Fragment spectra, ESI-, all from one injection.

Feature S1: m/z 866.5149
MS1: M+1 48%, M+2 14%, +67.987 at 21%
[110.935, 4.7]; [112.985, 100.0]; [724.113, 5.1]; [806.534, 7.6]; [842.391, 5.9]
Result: No annotation. It comes off at 444 s. Collision energy 25.

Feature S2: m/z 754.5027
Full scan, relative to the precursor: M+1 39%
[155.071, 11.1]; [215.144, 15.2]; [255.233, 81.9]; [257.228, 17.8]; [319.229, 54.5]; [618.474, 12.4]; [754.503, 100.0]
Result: C41H73NO9P-; most likely C41H74NO9P as [M-H]-. No structure assigned. It comes off at 397 s. Collision energy 25.
Peak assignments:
- 754.503: C41H73NO9P- (precursor)
- 618.474: C37H64NO6-
- 257.228: C19H29-
- 255.233: C16H31O2-
- 215.144: C15H19O-
- 155.071: C8H11O3-

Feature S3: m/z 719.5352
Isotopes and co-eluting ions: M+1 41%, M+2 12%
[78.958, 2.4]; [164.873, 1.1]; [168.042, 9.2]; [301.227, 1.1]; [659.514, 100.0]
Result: Lipid: SM 32:1;O2 (C37H75N2O6P, [M+HCOO]-). It comes off at 427 s. Collision energy 25.
Peak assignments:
- 659.514: C36H72N2O6P- (C2H4O2 lost)
- 168.042: C4H11NO4P-

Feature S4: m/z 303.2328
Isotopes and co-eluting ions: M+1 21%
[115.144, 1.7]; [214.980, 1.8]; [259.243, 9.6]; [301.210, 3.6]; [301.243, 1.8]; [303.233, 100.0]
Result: Composition C20H31O2-; not identified further. May be an in-source fragment. It comes off at 383 s. Collision energy 25.
Peak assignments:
- 303.233: C20H31O2- (precursor)
- 259.243: C19H31- (CO2 lost)

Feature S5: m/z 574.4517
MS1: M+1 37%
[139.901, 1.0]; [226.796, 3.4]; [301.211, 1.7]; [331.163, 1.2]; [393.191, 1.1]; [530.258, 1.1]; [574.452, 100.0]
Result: No confident match or formula. It comes off at 390 s. Collision energy 25.

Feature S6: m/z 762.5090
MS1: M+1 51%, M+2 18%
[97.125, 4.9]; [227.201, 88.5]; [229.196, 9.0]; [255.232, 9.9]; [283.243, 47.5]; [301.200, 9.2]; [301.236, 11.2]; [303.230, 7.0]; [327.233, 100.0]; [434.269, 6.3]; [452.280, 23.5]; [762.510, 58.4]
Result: Composition C43H73NO8P-; not identified further. Class: Glycerophospholipids. It comes off at 429 s. Collision energy 25.
Peak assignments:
- 762.510: C43H73NO8P- (precursor)
- 452.280: C28H38NO4-
- 327.233: C22H31O2-
- 283.243: C21H31-
- 255.232: C16H31O2-
- 229.196: C17H25-
- 227.201: C14H27O2-

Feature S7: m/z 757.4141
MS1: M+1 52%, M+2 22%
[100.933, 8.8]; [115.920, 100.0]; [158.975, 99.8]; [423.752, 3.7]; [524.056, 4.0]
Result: No annotation. It comes off at 391 s. Collision energy 25.

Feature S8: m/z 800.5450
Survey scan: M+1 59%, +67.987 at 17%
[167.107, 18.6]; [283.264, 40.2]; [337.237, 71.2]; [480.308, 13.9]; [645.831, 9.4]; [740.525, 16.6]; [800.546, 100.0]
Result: Composition C43H79NO10P-; not identified further. Class: Glycerophospholipids. It comes off at 404 s. Collision energy 25.
Peak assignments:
- 800.546: C43H79NO10P- (precursor)
- 740.525: C41H75NO8P- (C2H4O2 lost)
- 480.308: C23H47NO7P-
- 337.237: C20H33O4-
- 283.264: C18H35O2-
- 167.107: C10H15O2-

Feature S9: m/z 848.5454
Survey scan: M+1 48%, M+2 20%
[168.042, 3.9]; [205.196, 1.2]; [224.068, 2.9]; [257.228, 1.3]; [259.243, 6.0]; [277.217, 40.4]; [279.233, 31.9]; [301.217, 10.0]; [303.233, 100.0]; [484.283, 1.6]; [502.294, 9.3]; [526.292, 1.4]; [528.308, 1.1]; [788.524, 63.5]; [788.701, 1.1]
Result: Head-group and chain ions give phosphatidylcholine: PC 18:3_20:4, C46H78NO8P, [M+HCOO]-. Double-bond positions are not determined. It comes off at 418 s. Collision energy 25.
Peak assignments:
- 788.524: C45H75NO8P- (C2H4O2 lost)
- 502.294: C25H45NO7P-
- 303.233: C20H31O2-
- 301.217: C20H29O2-
- 279.233: C18H31O2-
- 277.217: C18H29O2-
- 259.243: C19H31-

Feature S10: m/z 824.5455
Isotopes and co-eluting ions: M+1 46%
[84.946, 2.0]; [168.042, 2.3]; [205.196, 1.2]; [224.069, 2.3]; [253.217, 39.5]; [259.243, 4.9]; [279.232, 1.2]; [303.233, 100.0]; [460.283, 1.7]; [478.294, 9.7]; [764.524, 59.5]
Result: PC 16:1_20:4, C44H78NO8P, [M+HCOO]-; phosphatidylcholine by its class-specific fragments. Double-bond positions are not determined. It comes off at 456 s. Collision energy 25.
Peak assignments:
- 764.524: C43H75NO8P- (C2H4O2 lost)
- 478.294: C23H45NO7P-
- 303.233: C20H31O2-
- 259.243: C19H31-
- 253.217: C16H29O2-

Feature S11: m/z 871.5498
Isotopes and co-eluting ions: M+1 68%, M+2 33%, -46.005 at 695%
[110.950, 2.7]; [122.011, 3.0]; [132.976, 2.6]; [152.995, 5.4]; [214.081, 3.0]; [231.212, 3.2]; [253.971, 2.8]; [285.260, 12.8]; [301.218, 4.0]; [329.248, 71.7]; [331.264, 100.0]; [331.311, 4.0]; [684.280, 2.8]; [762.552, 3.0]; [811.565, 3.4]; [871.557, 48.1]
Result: phosphatidylglycerol (or its isomer BMP); PG 22:4_22:5; C50H81O10P; [M-H]-. Double-bond positions are not determined. It comes off at 440 s. Collision energy 25.
Peak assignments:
- 871.557: C50H80O10P- (precursor)
- 331.264: C22H35O2-
- 329.248: C22H33O2-
- 152.995: C3H6O5P-

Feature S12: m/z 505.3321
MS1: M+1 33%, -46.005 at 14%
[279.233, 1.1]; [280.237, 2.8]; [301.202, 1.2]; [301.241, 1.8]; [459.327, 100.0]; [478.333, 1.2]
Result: Composition C33H45O4-; not identified further. It comes off at 362 s. Collision energy 25.
Peak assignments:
- 459.327: C32H43O2- (CH2O2 lost)

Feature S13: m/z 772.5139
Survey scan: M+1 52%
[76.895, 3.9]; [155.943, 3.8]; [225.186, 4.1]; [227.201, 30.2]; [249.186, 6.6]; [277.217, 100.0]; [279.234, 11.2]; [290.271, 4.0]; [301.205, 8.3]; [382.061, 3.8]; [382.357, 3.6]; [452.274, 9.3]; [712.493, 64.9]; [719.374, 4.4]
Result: Head-group and chain ions give phosphatidylcholine: PC 14:0_18:3, C40H74NO8P, [M+HCOO]-. Double-bond positions are not determined. It comes off at 423 s. Collision energy 25.
Peak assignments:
- 712.493: C39H71NO8P- (C2H4O2 lost)
- 279.234: C18H31O2-
- 277.217: C18H29O2-
- 249.186: C16H25O2-
- 227.201: C14H27O2-
- 225.186: C14H25O2-

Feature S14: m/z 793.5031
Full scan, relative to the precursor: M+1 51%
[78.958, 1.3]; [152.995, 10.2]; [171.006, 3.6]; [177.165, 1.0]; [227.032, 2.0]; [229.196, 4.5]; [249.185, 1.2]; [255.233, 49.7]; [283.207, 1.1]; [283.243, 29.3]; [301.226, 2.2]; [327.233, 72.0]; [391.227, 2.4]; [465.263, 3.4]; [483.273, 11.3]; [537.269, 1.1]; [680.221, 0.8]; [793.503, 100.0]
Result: phosphatidylglycerol (or its isomer BMP); PG 16:0_22:6; C44H75O10P; [M-H]-. It comes off at 450 s. Collision energy 25.
Peak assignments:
- 793.503: C44H74O10P- (precursor)
- 483.273: C22H44O9P-
- 465.263: C22H42O8P-
- 327.233: C22H31O2-
- 283.243: C21H31-
- 255.233: C16H31O2-
- 229.196: C17H25-
- 171.006: C3H8O6P-
- 152.995: C3H6O5P-

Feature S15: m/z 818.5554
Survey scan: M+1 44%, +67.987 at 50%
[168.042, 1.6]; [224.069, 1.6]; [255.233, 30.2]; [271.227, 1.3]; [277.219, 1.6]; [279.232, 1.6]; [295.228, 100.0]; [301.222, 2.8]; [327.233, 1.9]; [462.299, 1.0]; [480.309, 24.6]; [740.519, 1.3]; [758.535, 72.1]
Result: [M+HCOO]- of PC 34:2;O, C42H80NO9P. It comes off at 453 s. Collision energy 25.
Peak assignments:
- 758.535: C41H77NO9P- (C2H4O2 lost)
- 480.309: C23H47NO7P-
- 295.228: C18H31O3-
- 255.233: C16H31O2-

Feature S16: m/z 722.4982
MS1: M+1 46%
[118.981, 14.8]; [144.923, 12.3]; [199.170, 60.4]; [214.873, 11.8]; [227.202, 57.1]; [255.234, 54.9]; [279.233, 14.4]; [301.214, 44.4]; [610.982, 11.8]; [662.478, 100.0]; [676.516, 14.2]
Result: phosphatidylcholine; PC 28:0; C36H72NO8P; [M+HCOO]-. Only the total of carbons and double bonds is known. It comes off at 435 s. Collision energy 25.
Peak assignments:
- 662.478: C35H69NO8P- (C2H4O2 lost)
- 279.233: C18H31O2-
- 227.202: C14H27O2-
- 199.170: C12H23O2-

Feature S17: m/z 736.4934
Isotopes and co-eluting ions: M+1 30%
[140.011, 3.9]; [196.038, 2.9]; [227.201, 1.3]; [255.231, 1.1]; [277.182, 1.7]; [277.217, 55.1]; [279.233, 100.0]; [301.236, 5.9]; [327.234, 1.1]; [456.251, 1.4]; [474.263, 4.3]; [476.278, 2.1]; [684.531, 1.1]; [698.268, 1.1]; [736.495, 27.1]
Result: Fragments are those of a phosphatidylethanolamine. Mass fits PE 18:2_18:3, C41H72NO8P, as [M-H]-. It comes off at 449 s. Collision energy 25.
Peak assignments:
- 736.495: C41H71NO8P- (precursor)
- 474.263: C23H41NO7P-
- 279.233: C18H31O2-
- 277.217: C18H29O2-

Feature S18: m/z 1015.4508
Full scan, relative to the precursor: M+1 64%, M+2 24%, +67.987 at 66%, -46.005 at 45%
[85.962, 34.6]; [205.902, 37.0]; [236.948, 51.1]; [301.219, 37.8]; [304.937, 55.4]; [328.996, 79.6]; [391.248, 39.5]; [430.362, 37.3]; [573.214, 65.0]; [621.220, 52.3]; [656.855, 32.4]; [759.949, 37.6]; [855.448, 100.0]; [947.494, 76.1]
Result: Unassigned. It comes off at 362 s. Collision energy 25.

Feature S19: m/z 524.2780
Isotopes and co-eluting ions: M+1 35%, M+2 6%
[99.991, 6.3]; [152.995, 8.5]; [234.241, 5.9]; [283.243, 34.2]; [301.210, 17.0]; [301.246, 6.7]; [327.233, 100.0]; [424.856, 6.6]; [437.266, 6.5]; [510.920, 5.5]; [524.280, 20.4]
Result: C27H43NO7P-; most likely C27H44NO7P as [M-H]-. No structure assigned. Class: Glycerophospholipids. It comes off at 410 s. Collision energy 25.
Peak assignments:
- 524.280: C27H43NO7P- (precursor)
- 327.233: C22H31O2-
- 283.243: C21H31-
- 152.995: C3H6O5P-

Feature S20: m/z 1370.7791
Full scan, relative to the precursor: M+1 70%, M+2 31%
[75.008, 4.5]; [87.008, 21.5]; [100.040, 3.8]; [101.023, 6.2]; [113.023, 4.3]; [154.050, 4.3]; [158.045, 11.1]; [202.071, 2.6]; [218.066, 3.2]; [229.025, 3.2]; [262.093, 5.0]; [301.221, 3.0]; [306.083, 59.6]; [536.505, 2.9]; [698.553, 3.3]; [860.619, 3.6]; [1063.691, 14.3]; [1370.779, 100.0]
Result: Composition C65H116N3O27-; not identified further. It comes off at 416 s. Collision energy 25.
Peak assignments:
- 1370.779: C65H116N3O27- (precursor)
- 306.083: C11H16NO9-
- 262.093: C10H16NO7-
- 202.071: C8H12NO5-
- 158.045: C6H8NO4-
- 154.050: C7H8NO3-
- 100.040: C4H6NO2-

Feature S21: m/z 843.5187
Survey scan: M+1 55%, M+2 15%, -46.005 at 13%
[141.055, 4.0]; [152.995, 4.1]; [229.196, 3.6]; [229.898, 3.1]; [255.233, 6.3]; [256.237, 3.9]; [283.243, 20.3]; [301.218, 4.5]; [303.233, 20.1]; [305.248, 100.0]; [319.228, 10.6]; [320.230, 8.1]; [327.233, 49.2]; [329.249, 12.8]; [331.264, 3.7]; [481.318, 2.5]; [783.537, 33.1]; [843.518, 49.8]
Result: Lipid: PG 20:3_22:6 (C48H77O10P, [M-H]-). It comes off at 381 s. Collision energy 25.
Peak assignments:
- 843.518: C48H76O10P- (precursor)
- 329.249: C22H33O2-
- 327.233: C22H31O2-
- 319.228: C20H31O3-
- 305.248: C20H33O2-
- 303.233: C20H31O2-
- 301.218: C20H29O2-
- 283.243: C21H31-
- 255.233: C16H31O2-

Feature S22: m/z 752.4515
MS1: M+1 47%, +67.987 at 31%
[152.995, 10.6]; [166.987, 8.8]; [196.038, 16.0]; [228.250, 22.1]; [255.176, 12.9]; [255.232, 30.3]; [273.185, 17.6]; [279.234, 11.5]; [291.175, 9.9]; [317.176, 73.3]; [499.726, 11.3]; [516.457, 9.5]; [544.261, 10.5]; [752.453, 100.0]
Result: [M-H]- of PS 34:5, C40H68NO10P. It comes off at 409 s. Collision energy 25.
Peak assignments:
- 752.453: C40H67NO10P- (precursor)
- 516.457: C37H58N-
- 317.176: C19H25O4-
- 291.175: C21H23O-
- 273.185: C18H25O2-
- 255.176: C18H23O-
- 196.038: C5H11NO5P-
- 152.995: C3H6O5P-

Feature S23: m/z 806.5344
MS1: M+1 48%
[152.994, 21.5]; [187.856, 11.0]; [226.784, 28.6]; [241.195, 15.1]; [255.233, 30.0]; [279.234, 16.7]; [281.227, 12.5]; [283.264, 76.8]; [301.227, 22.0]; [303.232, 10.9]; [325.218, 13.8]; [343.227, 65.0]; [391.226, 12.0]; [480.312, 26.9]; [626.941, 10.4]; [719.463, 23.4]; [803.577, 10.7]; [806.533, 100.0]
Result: C45H77NO9P-; most likely C45H78NO9P as [M-H]-. No structure assigned. Class: Glycerophospholipids. It comes off at 415 s. Collision energy 25.
Peak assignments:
- 806.533: C45H77NO9P- (precursor)
- 719.463: C41H68O8P- (C4H9NO lost)
- 480.312: C30H42NO4-
- 391.226: C19H36O6P-
- 343.227: C22H31O3-
- 325.218: C22H29O2-
- 303.232: C20H31O2-
- 283.264: C18H35O2-
- 281.227: C21H29-
- 255.233: C16H31O2-

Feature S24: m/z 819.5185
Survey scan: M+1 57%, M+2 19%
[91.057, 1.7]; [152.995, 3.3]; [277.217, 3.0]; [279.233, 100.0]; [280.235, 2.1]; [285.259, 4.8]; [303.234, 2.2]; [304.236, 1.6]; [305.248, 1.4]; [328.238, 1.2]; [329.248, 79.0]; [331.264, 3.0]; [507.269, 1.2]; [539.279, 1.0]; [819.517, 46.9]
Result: Fragments are those of a phosphatidylglycerol (or its isomer BMP). Mass fits PG 18:2_22:5, C46H77O10P, as [M-H]-. Double-bond positions are not determined. It comes off at 379 s. Collision energy 25.
Peak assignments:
- 819.517: C46H76O10P- (precursor)
- 329.248: C22H33O2-
- 285.259: C21H33-
- 279.233: C18H31O2-

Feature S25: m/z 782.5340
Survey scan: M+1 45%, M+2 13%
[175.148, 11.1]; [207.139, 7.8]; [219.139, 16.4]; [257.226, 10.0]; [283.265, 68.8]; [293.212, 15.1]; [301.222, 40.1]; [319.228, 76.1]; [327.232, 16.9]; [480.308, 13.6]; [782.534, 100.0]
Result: C43H77NO9P-; most likely C43H78NO9P as [M-H]-. No structure assigned. Class: Glycerophospholipids. It comes off at 434 s. Collision energy 25.
Peak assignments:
- 782.534: C43H77NO9P- (precursor)
- 480.308: C23H47NO7P-
- 327.232: C22H31O2-
- 319.228: C20H31O3-
- 293.212: C18H29O3-
- 283.265: C18H35O2-
- 219.139: C14H19O2-
- 207.139: C13H19O2-
- 175.148: C13H19-

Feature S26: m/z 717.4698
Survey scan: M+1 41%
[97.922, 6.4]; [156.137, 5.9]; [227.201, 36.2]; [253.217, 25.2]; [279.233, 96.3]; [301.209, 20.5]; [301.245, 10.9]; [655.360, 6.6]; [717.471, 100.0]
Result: C38H70O10P-; most likely C38H71O10P as [M-H]-. No structure assigned. Class: Glycerophospholipids. It comes off at 407 s. Collision energy 25.
Peak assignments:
- 717.471: C38H70O10P- (precursor)
- 279.233: C18H31O2-
- 253.217: C16H29O2-
- 227.201: C14H27O2-

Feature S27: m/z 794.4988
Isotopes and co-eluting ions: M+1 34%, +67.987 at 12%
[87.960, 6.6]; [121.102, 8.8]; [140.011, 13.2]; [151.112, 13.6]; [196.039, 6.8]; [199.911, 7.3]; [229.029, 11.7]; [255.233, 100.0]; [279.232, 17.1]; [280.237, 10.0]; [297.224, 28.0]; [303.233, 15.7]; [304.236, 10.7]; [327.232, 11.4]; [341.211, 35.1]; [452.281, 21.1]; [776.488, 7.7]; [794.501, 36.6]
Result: Composition C43H73NO10P-; not identified further. Class: Glycerophospholipids. It comes off at 359 s. Collision energy 25.
Peak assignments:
- 794.501: C43H73NO10P- (precursor)
- 776.488: C43H71NO9P- (H2O lost)
- 452.281: C28H38NO4-
- 341.211: C22H29O3-
- 303.233: C20H31O2-
- 279.232: C18H31O2-
- 255.233: C16H31O2-
- 196.039: C5H11NO5P-
- 151.112: C10H15O-
- 140.011: C2H7NO4P-
- 121.102: C9H13-

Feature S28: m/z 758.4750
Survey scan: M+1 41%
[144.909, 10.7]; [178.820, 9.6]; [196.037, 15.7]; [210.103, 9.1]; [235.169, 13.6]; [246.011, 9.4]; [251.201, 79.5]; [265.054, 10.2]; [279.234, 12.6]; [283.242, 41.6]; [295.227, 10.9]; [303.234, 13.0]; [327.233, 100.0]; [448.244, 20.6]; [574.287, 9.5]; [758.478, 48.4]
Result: PE 16:2_22:6, C43H70NO8P, [M-H]-; phosphatidylethanolamine by its class-specific fragments. It comes off at 405 s. Collision energy 25.
Peak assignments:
- 758.478: C43H69NO8P- (precursor)
- 327.233: C22H31O2-
- 295.227: C18H31O3-
- 251.201: C16H27O2-
- 196.037: C5H11NO5P-

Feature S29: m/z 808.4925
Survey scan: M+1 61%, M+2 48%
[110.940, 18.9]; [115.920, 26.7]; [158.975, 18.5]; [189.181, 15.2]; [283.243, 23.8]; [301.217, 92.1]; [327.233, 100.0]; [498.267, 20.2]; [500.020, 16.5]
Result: C47H71NO8P-; most likely C47H72NO8P as [M-H]-. No structure assigned. Class: Glycerophospholipids. It comes off at 407 s. Collision energy 25.
Peak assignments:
- 327.233: C22H31O2-
- 301.217: C20H29O2-
- 283.243: C21H31-

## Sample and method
Organism: Mus musculus
Instrument: Thermo Q Exactive Plus Orbitrap
Sample metadata: genotype: wild type; material: liver; treatment: 24 h fasting, no NAC; method: negative mode, reversed phase C18; chromatography: Reversed phase; ACQUITY UPLC CSH C18 (100 x 2.1mm,1.7um)
Data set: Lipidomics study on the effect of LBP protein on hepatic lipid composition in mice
